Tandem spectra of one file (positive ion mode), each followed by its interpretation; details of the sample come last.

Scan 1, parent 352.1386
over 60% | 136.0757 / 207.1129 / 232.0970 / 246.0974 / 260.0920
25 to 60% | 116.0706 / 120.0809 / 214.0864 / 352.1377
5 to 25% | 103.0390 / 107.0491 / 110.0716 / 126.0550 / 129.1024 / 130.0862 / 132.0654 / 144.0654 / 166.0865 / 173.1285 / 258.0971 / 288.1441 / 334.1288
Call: The ion is C17H22NO7+. RT 2.2 min.
Fragment ions: 103.0390 C4H7O3+; 107.0491 C7H7O+; 116.0706 C5H10NO2+; 120.0809 C8H10N+; 126.0550 C6H8NO2+; 130.0862 C6H12NO2+; 132.0654 C5H10NO3+; 136.0757 C8H10NO+; 144.0654 C6H10NO3+; 166.0865 C9H12NO2+; 214.0864 C13H12NO2+; 232.0970 C13H14NO3+; 246.0974 C10H16NO6+; 258.0971 C11H16NO6+ (C6H6O lost); 260.0920 C14H14NO4+ (C3H8O3 lost); 334.1288 C17H20NO6+ (H2O lost); 352.1377 C17H22NO7+ precursor

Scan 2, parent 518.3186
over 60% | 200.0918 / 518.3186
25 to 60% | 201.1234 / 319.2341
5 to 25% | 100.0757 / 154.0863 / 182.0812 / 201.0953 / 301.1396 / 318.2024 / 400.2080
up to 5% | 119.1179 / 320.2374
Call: Ion C23H44N5O8+, likely [M+H]+ of C23H43N5O8; structure open. RT 2.1 min.
Structure candidates for C23H43N5O8 [M+H]+, most likely first: NCCCCCN(O)C(=O)CCC(=O)NCCCCCN(O)C(=O)CCC(=O)NCCCCC(=O)O (in silico) (0.09); CC(C)C(NC(=O)CCC(=O)N(O)CCCCCNC(=O)CCC(=O)N(O)CCCCCN)C(=O)O (in silico) (0.08); other (0.83)
Fragment ions: 100.0757 C5H10NO+; 154.0863 C8H12NO2+; 182.0812 C9H12NO3+; 200.0918 C9H14NO4+; 201.1234 C9H17N2O3+; 301.1396 C13H21N2O6+; 318.2024 C14H28N3O5+; 319.2341 C14H31N4O4+; 400.2080 C18H30N3O7+; 518.3186 C23H44N5O8+ precursor

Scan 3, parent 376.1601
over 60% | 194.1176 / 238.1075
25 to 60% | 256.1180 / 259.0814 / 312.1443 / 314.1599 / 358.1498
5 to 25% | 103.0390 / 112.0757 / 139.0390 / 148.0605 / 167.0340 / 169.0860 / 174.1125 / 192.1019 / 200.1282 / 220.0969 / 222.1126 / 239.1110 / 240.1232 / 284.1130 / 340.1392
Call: The ion is C16H26NO9+. RT 2.3 min.
Fragment ions: 103.0390 C4H7O3+; 112.0757 C6H10NO+; 139.0390 C7H7O3+; 148.0605 C5H10NO4+; 167.0340 C8H7O4+; 169.0860 C9H13O3+; 174.1125 C8H16NO3+; 192.1019 C11H14NO2+; 194.1176 C11H16NO2+; 200.1282 C10H18NO3+; 222.1126 C12H16NO3+; 238.1075 C12H16NO4+; 240.1232 C12H18NO4+; 256.1180 C12H18NO5+; 259.0814 C11H15O7+; 284.1130 C13H18NO6+ (C3H8O3 lost); 312.1443 C15H22NO6+ (CH2O2 + H2O lost); 314.1599 C15H24NO6+ (CH2O3 lost); 340.1392 C16H22NO7+ (2 H2O lost); 358.1498 C16H24NO8+ (H2O lost)

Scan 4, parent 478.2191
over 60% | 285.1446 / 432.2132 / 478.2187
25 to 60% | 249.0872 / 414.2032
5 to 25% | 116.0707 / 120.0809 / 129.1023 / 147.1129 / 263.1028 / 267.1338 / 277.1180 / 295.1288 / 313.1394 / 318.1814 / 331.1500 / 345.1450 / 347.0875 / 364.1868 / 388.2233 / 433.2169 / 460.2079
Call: Ion C23H32N3O8+, likely [M+H]+ of C23H31N3O8; structure open. Class: Carboxylic acids and derivatives. RT 2.6 min.
Fragment ions: 116.0707 C5H10NO2+; 120.0809 C8H10N+; 129.1023 C6H13N2O+; 147.1129 C6H15N2O2+; 249.0872 C12H13N2O4+; 263.1028 C13H15N2O4+; 267.1338 C13H19N2O4+; 277.1180 C14H17N2O4+; 285.1446 C13H21N2O5+; 295.1288 C14H19N2O5+; 313.1394 C14H21N2O6+; 318.1814 C17H24N3O3+; 331.1500 C14H23N2O7+; 345.1450 C18H21N2O5+; 347.0875 C16H15N2O7+; 364.1868 C18H26N3O5+; 388.2233 C21H30N3O4+ (C2H2O4 lost); 414.2032 C22H28N3O5+ (CH2O2 + H2O lost); 432.2132 C22H30N3O6+ (CH2O2 lost); 460.2079 C23H30N3O7+ (H2O lost); 478.2187 C23H32N3O8+ precursor

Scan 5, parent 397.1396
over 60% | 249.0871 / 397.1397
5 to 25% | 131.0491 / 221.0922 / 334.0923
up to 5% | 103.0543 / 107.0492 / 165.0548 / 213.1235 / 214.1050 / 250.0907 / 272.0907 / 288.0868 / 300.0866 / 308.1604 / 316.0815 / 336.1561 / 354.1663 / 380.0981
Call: No confident match or formula. RT 2.4 min.

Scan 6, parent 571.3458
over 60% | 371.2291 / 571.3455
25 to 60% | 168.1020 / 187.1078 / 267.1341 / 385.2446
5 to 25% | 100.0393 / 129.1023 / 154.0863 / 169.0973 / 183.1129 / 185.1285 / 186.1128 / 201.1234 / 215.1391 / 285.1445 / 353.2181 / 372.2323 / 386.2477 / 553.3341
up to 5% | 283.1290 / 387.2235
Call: Ion C26H47N6O8+, likely [M+H]+ of C26H46N6O8; structure open. RT 2.6 min.
Fragment ions: 100.0393 C4H6NO2+; 129.1023 C6H13N2O+; 154.0863 C8H12NO2+; 168.1020 C9H14NO2+; 169.0973 C8H13N2O2+; 183.1129 C9H15N2O2+; 185.1285 C9H17N2O2+; 186.1128 C9H16NO3+; 187.1078 C8H15N2O3+; 201.1234 C9H17N2O3+; 215.1391 C10H19N2O3+; 267.1341 C13H19N2O4+; 283.1290 C13H19N2O5+; 285.1445 C13H21N2O5+; 371.2291 C17H31N4O5+; 385.2446 C18H33N4O5+; 387.2235 C17H31N4O6+; 553.3341 C26H45N6O7+ (H2O lost); 571.3455 C26H47N6O8+ precursor

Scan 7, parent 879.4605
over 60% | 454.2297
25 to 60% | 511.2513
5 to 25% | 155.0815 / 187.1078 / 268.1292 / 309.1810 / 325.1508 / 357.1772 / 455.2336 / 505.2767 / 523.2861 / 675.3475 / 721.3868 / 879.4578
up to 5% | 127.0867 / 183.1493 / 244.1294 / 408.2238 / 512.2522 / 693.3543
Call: Not annotated. RT 2.2 min.

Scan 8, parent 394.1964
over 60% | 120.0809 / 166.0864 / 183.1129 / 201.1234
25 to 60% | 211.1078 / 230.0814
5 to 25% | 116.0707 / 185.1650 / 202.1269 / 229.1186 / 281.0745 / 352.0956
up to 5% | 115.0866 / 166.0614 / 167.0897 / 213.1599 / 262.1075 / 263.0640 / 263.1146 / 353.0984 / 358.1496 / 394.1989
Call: Ion C19H28N3O6+, likely [M+H]+ of C19H27N3O6; structure open. RT 2.3 min.
Structure candidates for C19H27N3O6 [M+H]+, most likely first: Glu-Val-Phe, CC(C)C(NC(=O)C(N)CCC(=O)O)C(=O)NC(Cc1ccccc1)C(=O)O (0.10); other (0.90)
Fragment ions: 115.0866 C5H11N2O+; 116.0707 C5H10NO2+; 120.0809 C8H10N+; 166.0864 C9H12NO2+; 183.1129 C9H15N2O2+; 185.1650 C10H21N2O+; 201.1234 C9H17N2O3+; 211.1078 C10H15N2O3+; 213.1599 C11H21N2O2+; 229.1186 C10H17N2O4+; 230.0814 C13H12NO3+; 262.1075 C14H16NO4+; 394.1989 C19H28N3O6+ precursor

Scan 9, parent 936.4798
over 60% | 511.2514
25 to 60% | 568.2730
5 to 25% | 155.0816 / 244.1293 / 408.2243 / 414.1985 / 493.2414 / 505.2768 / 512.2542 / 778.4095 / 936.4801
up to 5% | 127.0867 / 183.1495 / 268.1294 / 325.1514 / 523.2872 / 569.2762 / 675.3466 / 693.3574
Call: Unassigned. RT 2.2 min.

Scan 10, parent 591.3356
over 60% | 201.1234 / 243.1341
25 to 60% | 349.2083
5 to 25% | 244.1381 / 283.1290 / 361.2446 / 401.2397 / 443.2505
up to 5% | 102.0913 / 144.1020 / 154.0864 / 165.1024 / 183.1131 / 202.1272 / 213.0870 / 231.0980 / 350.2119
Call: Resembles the [M+H]+ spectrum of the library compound (CC(=O)N(O)CCCCNC(=O)CCC(=O)N(O)CCCCCNC(=O)CCC(=O)N(O)CCCCCN, m/z 547.3450); the precursor differs by +CO2. Ion C25H47N6O10+, neutral C25H46N6O10. The scaffold is a hypothesis. RT 2.2 min.
Fragment ions: 102.0913 C5H12NO+; 144.1020 C7H14NO2+; 154.0864 C8H12NO2+; 165.1024 C9H13N2O+; 183.1131 C9H15N2O2+; 201.1234 C9H17N2O3+; 213.0870 C9H13N2O4+; 231.0980 C9H15N2O5+; 243.1341 C11H19N2O4+; 283.1290 C13H19N2O5+; 349.2083 C14H29N4O6+; 361.2446 C16H33N4O5+

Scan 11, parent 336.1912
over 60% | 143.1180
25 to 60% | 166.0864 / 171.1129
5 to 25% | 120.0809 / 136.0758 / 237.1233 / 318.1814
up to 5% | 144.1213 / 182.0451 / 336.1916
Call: Ion C17H26N3O4+, likely [M+H]+ of C17H25N3O4; structure open. RT 2.3 min.
Structure candidates for C17H25N3O4 [M+H]+, most likely first: Gly-Leu-Phe, CC(C)CC(NC(=O)CN)C(=O)NC(Cc1ccccc1)C(=O)O (0.13); Leu-Gly-Phe, CC(C)CC(N)C(=O)NCC(=O)NC(Cc1ccccc1)C(=O)O (0.05); Val-Ala-Phe, CC(NC(=O)C(N)C(C)C)C(=O)NC(Cc1ccccc1)C(=O)O (0.04); other (0.78)
Fragment ions: 120.0809 C8H10N+; 136.0758 C8H10NO+; 143.1180 C7H15N2O+; 166.0864 C9H12NO2+; 171.1129 C8H15N2O2+; 237.1233 C12H17N2O3+ (C5H9NO lost); 318.1814 C17H24N3O3+ (H2O lost); 336.1916 C17H26N3O4+ precursor

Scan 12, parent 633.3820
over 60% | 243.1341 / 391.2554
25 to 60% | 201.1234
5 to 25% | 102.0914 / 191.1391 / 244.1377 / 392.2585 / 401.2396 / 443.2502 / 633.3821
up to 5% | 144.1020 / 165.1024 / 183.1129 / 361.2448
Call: Ion C28H53N6O10+, likely [M+H]+ of C28H52N6O10; structure open. RT 2.4 min.
Structure candidates for C28H52N6O10 [M+H]+, most likely first: CC(=O)N(O)CCCCCNC(=O)CCC(=O)N(O)CCCCCNC(=O)CCC(=O)N(O)CCCCCNC(=O)C(C)O (in silico) (0.20); other (0.80)
Fragment ions: 102.0914 C5H12NO+; 165.1024 C9H13N2O+; 183.1129 C9H15N2O2+; 191.1391 C8H19N2O3+; 201.1234 C9H17N2O3+; 243.1341 C11H19N2O4+; 361.2448 C16H33N4O5+; 391.2554 C17H35N4O6+; 443.2502 C20H35N4O7+; 633.3821 C28H53N6O10+ precursor

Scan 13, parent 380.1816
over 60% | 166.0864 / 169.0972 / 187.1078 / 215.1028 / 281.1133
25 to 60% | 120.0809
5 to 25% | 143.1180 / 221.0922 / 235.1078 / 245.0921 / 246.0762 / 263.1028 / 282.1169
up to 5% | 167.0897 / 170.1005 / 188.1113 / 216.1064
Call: Ion C18H26N3O6+, likely [M+H]+ of C18H25N3O6; structure open. RT 2.3 min.
Structure candidates for C18H25N3O6 [M+H]+, most likely first: Val-Asp-Phe, CC(C)C(N)C(=O)NC(CC(=O)O)C(=O)NC(Cc1ccccc1)C(=O)O (0.43); other (0.57)
Fragment ions: 120.0809 C8H10N+; 143.1180 C7H15N2O+; 166.0864 C9H12NO2+; 169.0972 C8H13N2O2+; 187.1078 C8H15N2O3+; 215.1028 C9H15N2O4+; 221.0922 C11H13N2O3+; 235.1078 C12H15N2O3+; 245.0921 C13H13N2O3+; 246.0762 C13H12NO4+; 263.1028 C13H15N2O4+; 281.1133 C13H17N2O5+ (C5H9NO lost)

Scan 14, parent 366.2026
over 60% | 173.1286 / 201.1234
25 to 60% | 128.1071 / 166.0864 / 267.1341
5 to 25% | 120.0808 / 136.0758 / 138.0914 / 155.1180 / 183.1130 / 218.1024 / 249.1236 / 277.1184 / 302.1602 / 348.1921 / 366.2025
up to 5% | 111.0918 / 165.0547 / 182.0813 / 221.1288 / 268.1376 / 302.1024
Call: Ion C18H28N3O5+, likely [M+H]+ of C18H27N3O5; structure open. Class: Polypeptides. RT 2.4 min.
Structure candidates for C18H27N3O5 [M+H]+, most likely first: Val-Thr-Phe, CC(C)C(N)C(=O)NC(C(=O)NC(Cc1ccccc1)C(=O)O)C(C)O (0.44); other (0.56)
Fragment ions: 111.0918 C6H11N2+; 120.0808 C8H10N+; 128.1071 C7H14NO+; 136.0758 C8H10NO+; 138.0914 C8H12NO+; 155.1180 C8H15N2O+; 166.0864 C9H12NO2+; 173.1286 C8H17N2O2+; 182.0813 C9H12NO3+; 183.1130 C9H15N2O2+; 201.1234 C9H17N2O3+; 218.1024 C9H16NO5+; 249.1236 C13H17N2O3+; 267.1341 C13H19N2O4+ (C5H9NO lost); 277.1184 C14H17N2O4+ (C4H11NO lost); 348.1921 C18H26N3O4+ (H2O lost); 366.2025 C18H28N3O5+ precursor

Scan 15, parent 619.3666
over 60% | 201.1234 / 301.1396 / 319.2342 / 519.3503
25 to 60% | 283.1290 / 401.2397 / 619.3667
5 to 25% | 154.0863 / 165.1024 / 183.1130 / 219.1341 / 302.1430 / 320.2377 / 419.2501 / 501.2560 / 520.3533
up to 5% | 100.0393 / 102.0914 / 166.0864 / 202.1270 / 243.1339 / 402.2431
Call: Tentative: Desferrioxamine G1 (C27H50N6O10, [M+H]+), O=C(O)CCC(=O)N(O)CCCCCNC(=O)CCC(=O)N(O)CCCCCNC(=O)CCC(=O)N(O)CCCCCN, or a close isomer. RT 2.4 min.
Fragment ions: 201.1234 C9H17N2O3+; 301.1396 C13H21N2O6+; 319.2342 C14H31N4O4+; 519.3503 C23H47N6O7+; 619.3667 C27H51N6O10+ precursor

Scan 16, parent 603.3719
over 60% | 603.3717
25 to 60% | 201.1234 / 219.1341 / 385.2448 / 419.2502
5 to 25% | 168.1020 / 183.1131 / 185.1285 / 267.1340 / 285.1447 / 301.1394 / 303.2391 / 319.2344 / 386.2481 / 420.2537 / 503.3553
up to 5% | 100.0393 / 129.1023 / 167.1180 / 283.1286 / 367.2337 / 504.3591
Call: Ion C27H51N6O9+, likely [M+H]+ of C27H50N6O9; structure open. RT 2.2 min.
Structure candidates for C27H50N6O9 [M+H]+, most likely first: NCCCCCNC(=O)CCC(=O)N(O)CCCCCNC(=O)CCC(=O)N(O)CCCCCNC(=O)CCC(=O)O (in silico) (0.12); other (0.88)
Fragment ions: 100.0393 C4H6NO2+; 129.1023 C6H13N2O+; 168.1020 C9H14NO2+; 183.1131 C9H15N2O2+; 185.1285 C9H17N2O2+; 201.1234 C9H17N2O3+; 219.1341 C9H19N2O4+; 267.1340 C13H19N2O4+; 283.1286 C13H19N2O5+; 285.1447 C13H21N2O5+; 301.1394 C13H21N2O6+; 303.2391 C14H31N4O3+; 319.2344 C14H31N4O4+; 419.2502 C18H35N4O7+; 503.3553 C23H47N6O6+; 603.3717 C27H51N6O9+ precursor

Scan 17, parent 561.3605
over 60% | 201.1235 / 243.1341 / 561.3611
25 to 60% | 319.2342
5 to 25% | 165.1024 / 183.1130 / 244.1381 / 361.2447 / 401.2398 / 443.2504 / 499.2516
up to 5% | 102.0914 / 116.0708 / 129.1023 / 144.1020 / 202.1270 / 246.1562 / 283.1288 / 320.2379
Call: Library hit: deferoxamine; C25H48N6O8; [M+H]+; CC(=O)N(O)CCCCCNC(=O)CCC(=O)N(O)CCCCCNC(=O)CCC(=O)N(O)CCCCCN. RT 2.2 min.
Fragment ions: 102.0914 C5H12NO+; 144.1020 C7H14NO2+; 165.1024 C9H13N2O+; 183.1130 C9H15N2O2+; 201.1235 C9H17N2O3+; 243.1341 C11H19N2O4+; 283.1288 C13H19N2O5+; 319.2342 C14H31N4O4+; 361.2447 C16H33N4O5+; 401.2398 C18H33N4O6+; 443.2504 C20H35N4O7+; 561.3611 C25H49N6O8+ precursor

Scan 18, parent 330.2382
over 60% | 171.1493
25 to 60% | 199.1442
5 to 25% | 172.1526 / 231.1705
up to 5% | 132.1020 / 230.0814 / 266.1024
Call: Ion C16H32N3O4+, likely [M+H]+ of C16H31N3O4; structure open. RT 2.3 min.
Structure candidates for C16H31N3O4 [M+H]+, most likely first: Val-Val-Ile, CCC(C)C(NC(=O)C(NC(=O)C(N)C(C)C)C(C)C)C(=O)O (0.25); Val-Val-Leu, CC(C)CC(NC(=O)C(NC(=O)C(N)C(C)C)C(C)C)C(=O)O (0.16); other (0.59)
Fragment ions: 171.1493 C9H19N2O+; 199.1442 C10H19N2O2+; 231.1705 C11H23N2O3+ (C5H9NO lost)

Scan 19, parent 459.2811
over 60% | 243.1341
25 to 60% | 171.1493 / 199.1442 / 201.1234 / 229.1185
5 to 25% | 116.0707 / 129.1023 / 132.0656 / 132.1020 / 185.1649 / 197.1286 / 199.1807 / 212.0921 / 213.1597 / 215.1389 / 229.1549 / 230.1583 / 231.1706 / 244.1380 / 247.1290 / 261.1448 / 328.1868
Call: Ion C21H39N4O7+, likely [M+H]+ of C21H38N4O7; structure open. RT 2.6 min.
Fragment ions: 116.0707 C5H10NO2+; 129.1023 C6H13N2O+; 132.0656 C5H10NO3+; 132.1020 C6H14NO2+; 171.1493 C9H19N2O+; 185.1649 C10H21N2O+; 197.1286 C10H17N2O2+; 199.1442 C10H19N2O2+; 199.1807 C11H23N2O+; 201.1234 C9H17N2O3+; 212.0921 C10H14NO4+; 213.1597 C11H21N2O2+; 215.1389 C10H19N2O3+; 229.1185 C10H17N2O4+; 229.1549 C11H21N2O3+; 231.1706 C11H23N2O3+; 243.1341 C11H19N2O4+; 247.1290 C10H19N2O5+; 261.1448 C11H21N2O5+; 328.1868 C15H26N3O5+

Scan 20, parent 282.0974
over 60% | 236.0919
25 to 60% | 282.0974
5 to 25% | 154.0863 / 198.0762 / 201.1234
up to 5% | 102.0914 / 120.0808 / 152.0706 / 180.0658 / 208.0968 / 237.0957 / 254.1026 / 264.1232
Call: The ion is C13H16NO6+. RT 2.5 min.
Fragment ions: 102.0914 C5H12NO+; 120.0808 C8H10N+; 154.0863 C8H12NO2+; 198.0762 C9H12NO4+ (C4H4O2 lost); 236.0919 C12H14NO4+ (CH2O2 lost); 282.0974 C13H16NO6+ precursor

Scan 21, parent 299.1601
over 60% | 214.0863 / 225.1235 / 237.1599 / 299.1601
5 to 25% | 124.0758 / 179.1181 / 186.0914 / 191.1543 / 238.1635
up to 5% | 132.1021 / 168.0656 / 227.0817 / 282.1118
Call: Ion C14H23N2O5+, likely [M+H]+ of C14H22N2O5; structure open. RT 2.6 min.
Structure candidates for C14H22N2O5 [M+H]+, most likely first: CC(CN1C(=O)N(CC2CO2)C(C)(C)C1=O)OCC1CO1 (0.38); other (0.62)
Fragment ions: 124.0758 C7H10NO+; 132.1021 C6H14NO2+; 179.1181 C10H15N2O+; 186.0914 C12H12NO+; 191.1543 C12H19N2+; 214.0863 C13H12NO2+ (CH11NO3 lost); 225.1235 C11H17N2O3+ (C3H6O2 lost); 237.1599 C13H21N2O2+ (CH2O3 lost); 299.1601 C14H23N2O5+ precursor

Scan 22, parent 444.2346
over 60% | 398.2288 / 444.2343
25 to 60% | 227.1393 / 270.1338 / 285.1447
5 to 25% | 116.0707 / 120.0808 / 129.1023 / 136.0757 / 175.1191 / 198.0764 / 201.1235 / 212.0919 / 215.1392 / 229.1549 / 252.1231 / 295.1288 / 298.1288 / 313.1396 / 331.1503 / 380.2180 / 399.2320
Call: Ion C20H34N3O8+, likely [M+H]+ of C20H33N3O8; structure open. RT 2.4 min.
Fragment ions: 116.0707 C5H10NO2+; 120.0808 C8H10N+; 129.1023 C6H13N2O+; 136.0757 C8H10NO+; 198.0764 C9H12NO4+; 201.1235 C9H17N2O3+; 212.0919 C10H14NO4+; 215.1392 C10H19N2O3+; 227.1393 C11H19N2O3+; 229.1549 C11H21N2O3+; 252.1231 C13H18NO4+; 270.1338 C13H20NO5+; 285.1447 C13H21N2O5+; 295.1288 C14H19N2O5+; 298.1288 C14H20NO6+; 313.1396 C14H21N2O6+; 331.1503 C14H23N2O7+; 380.2180 C19H30N3O5+ (CH2O2 + H2O lost); 398.2288 C19H32N3O6+ (CH2O2 lost); 444.2343 C20H34N3O8+ precursor

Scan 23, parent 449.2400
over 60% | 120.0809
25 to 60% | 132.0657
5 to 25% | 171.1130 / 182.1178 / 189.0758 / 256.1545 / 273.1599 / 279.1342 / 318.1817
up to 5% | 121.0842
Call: Ion C22H33N4O6+, likely [M+H]+ of C22H32N4O6; structure open. Class: Carboxylic acids and derivatives. RT 2.6 min.
Structure candidates for C22H32N4O6 [M+H]+, most likely first: CC(C)CC(N)C(=O)NCC(=O)NC(Cc1ccccc1)C(=O)N1CC(O)CC1C(=O)O (in silico) (0.17); other (0.83)
Fragment ions: 120.0809 C8H10N+; 132.0657 C5H10NO3+; 171.1130 C8H15N2O2+; 182.1178 C10H16NO2+; 189.0758 C8H13O5+; 256.1545 C13H22NO4+; 273.1599 C16H21N2O2+; 279.1342 C14H19N2O4+; 318.1817 C17H24N3O3+

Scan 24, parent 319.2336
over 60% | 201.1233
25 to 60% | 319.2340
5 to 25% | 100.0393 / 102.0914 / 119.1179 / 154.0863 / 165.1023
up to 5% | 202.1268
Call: Ion C14H31N4O4+, likely [M+H]+ of C14H30N4O4; structure open. RT 2.3 min.
Structure candidates for C14H30N4O4 [M+H]+, most likely first: NCCCCCN(O)C(=O)CCC(=O)NCCCCCNO (in silico) (0.17); NCCCCCN(O)C(=O)CCC(=O)N(O)CCCCCN (in silico) (0.04); other (0.79)
Fragment ions: 100.0393 C4H6NO2+; 102.0914 C5H12NO+; 119.1179 C5H15N2O+; 154.0863 C8H12NO2+; 165.1023 C9H13N2O+; 201.1233 C9H17N2O3+; 319.2340 C14H31N4O4+ precursor

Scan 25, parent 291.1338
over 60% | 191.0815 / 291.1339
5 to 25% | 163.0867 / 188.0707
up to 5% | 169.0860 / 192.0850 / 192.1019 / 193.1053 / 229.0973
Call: Ion C15H19N2O4+, likely [M+H]+ of C15H18N2O4; structure open. RT 2.2 min.
Fragment ions: 163.0867 C9H11N2O+; 169.0860 C9H13O3+; 188.0707 C11H10NO2+; 191.0815 C10H11N2O2+; 291.1339 C15H19N2O4+ precursor

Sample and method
Organism or sample type: Streptomyces sp. YR375
MS platform: Q Exactive
Study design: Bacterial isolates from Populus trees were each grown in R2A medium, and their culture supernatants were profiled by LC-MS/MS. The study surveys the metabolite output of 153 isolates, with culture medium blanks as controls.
Medium: R2A
Strain: Streptomyces sp. YR375
Method: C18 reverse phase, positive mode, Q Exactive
Extract: methanol-water (1:1)
Material: culture supernatant
Dataset: Populus trees 153 microbial isolates
Accession: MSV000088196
